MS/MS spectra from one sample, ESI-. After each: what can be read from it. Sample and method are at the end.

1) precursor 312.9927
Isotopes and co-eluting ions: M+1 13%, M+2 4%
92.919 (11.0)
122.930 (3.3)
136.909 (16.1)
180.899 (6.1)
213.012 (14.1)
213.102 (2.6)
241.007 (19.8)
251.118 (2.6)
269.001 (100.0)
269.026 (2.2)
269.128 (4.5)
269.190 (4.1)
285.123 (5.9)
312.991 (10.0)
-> No annotation. Retention 553 s. Energy setting: 35.

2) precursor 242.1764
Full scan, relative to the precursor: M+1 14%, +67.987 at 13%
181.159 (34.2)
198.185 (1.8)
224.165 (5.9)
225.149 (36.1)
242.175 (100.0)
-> Ion C13H24NO3-, likely [M-H]- of C13H25NO3; structure open. Likely class: Fatty Acyls. Confidence 1.00. Retention 557 s. Energy setting: 35.
Ranked candidates for C13H25NO3 [M-H]-: 13-amino-13-oxotridecanoic acid, NC(=O)CCCCCCCCCCCC(=O)O (in silico) (17%) | other (83%)
Fragment ions: 181.159 C12H21O- loss of CH3NO2 | 198.185 C12H24NO- loss of CO2 | 224.165 C13H22NO2- loss of H2O | 225.149 C13H21O3- loss of NH3 | 242.175 C13H24NO3- precursor

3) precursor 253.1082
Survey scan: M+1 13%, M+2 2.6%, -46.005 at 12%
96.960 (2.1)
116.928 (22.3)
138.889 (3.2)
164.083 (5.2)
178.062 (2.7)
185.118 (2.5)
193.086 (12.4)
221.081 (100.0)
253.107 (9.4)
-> The ion is C13H17O5-. Confidence 0.99. Retention 547 s. Energy setting: 35.
Fragment ions: 193.086 C11H13O3- loss of C2H4O2 | 221.081 C12H13O4- loss of CH4O | 253.107 C13H17O5- precursor

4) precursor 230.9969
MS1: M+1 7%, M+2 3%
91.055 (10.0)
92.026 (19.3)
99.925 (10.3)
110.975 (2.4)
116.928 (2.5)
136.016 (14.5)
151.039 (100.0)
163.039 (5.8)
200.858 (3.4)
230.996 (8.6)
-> Ion C8H7O6S-, likely [M-H]- of C8H8O6S; structure open. Confidence 0.98. Retention 546 s. Energy setting: 35.
Ranked candidates for C8H8O6S [M-H]-: methyl-4-hydroxybenzoate O-sulfate, COC(=O)c1ccc(OS(=O)(=O)O)cc1 (49%) | Vanillin-4-sulfate, COc1cc(C=O)ccc1OS(=O)(=O)O (4%) | COC(=O)c1cccc(OS(=O)(=O)O)c1 (in silico) (3%) | other (44%)
Fragment ions: 91.055 C7H7- | 92.026 C6H4O-• | 136.016 C7H4O3-• | 151.039 C8H7O3- loss of SO3 | 230.996 C8H7O6S- precursor

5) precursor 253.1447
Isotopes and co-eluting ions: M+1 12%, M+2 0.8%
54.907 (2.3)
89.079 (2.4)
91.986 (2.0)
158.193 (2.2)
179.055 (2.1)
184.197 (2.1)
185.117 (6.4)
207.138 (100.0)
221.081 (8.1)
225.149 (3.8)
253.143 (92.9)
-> The ion is C14H21O4-. Confidence 1.00. Retention 557 s. Energy setting: 35.
Fragment ions: 185.117 C10H17O3- loss of C4H4O | 207.138 C13H19O2- loss of CH2O2 | 253.143 C14H21O4- precursor

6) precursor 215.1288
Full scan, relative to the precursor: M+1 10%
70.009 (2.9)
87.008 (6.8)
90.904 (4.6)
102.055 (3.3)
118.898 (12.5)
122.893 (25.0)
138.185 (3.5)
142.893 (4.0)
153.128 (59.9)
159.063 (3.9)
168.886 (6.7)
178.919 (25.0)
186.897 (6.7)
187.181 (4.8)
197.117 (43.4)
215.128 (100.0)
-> Ion C11H19O4-, likely [M-H]- of C11H20O4; structure open. Likely class: Fatty Acyls. Confidence 0.96. Retention 553 s. Energy setting: 35.
Ranked candidates for C11H20O4 [M-H]-: Undecanedioic acid, O=C(O)CCCCCCCCCC(=O)O (30%) | other (70%)
Fragment ions: 87.008 C3H3O3- | 153.128 C10H17O- loss of CH2O3 | 197.117 C11H17O3- loss of H2O | 215.128 C11H19O4- precursor

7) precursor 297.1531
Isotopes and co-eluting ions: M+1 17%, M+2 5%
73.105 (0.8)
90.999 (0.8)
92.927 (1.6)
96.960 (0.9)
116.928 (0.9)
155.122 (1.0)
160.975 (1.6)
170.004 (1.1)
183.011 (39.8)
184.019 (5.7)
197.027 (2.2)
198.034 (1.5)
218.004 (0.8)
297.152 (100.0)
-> Ion C16H25O3S-, likely [M-H]- of C16H26O3S; structure open. Likely class: Benzene and substituted derivatives. Confidence 0.98. Retention 546 s. Energy setting: 35.
Ranked candidates for C16H26O3S [M-H]-: 4-decan-3-ylbenzenesulfonic acid, CCCCCCCC(CC)c1ccc(S(=O)(=O)O)cc1 (19%) | 4-decan-2-ylbenzenesulfonic acid, CCCCCCCCC(C)c1ccc(S(=O)(=O)O)cc1 (7%) | 4-decylbenzenesulfonic acid, CCCCCCCCCCc1ccc(S(=O)(=O)O)cc1 (5%) | 4-decan-5-ylbenzenesulfonic acid, CCCCCC(CCCC)c1ccc(S(=O)(=O)O)cc1 (4%) | C10-LAS, CCCCCCC(CCC)c1ccc(S(=O)(=O)O)cc1 (4%) | other (61%)
Fragment ions: 183.011 C8H7O3S- | 184.019 C8H8O3S-• | 197.027 C9H9O3S- | 297.152 C16H25O3S- precursor

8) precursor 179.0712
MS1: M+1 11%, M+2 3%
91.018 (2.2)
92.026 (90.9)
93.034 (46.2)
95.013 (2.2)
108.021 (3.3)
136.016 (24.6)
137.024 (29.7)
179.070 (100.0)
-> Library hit: Propylparaben; C10H12O3; [M-H]-; CCCOC(=O)c1ccc(O)cc1. Belongs to Benzenoids > Benzene and substituted derivatives. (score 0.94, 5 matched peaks). Retention 549 s. Energy setting: 35.
Fragment ions: 92.026 C6H4O-• | 93.034 C6H5O- (piece *c1ccc(O)cc1) | 136.016 C7H4O3-• | 137.024 C7H5O3- loss of C3H6 | 179.070 C10H11O3- precursor

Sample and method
Organism or sample type: Homo sapiens
Acquired on: Thermo Fusion Tribrid Orbitrap
Treatment: none (non-IBD control)
Material: colon biopsy
Clinical group: non-IBD control
Sample metadata: sample source: Biopsy; factor: Control; chromatography: Reversed phase; ACQUITY UPLC CSH C18 (100 x 1 mm, 1.7 um)
Data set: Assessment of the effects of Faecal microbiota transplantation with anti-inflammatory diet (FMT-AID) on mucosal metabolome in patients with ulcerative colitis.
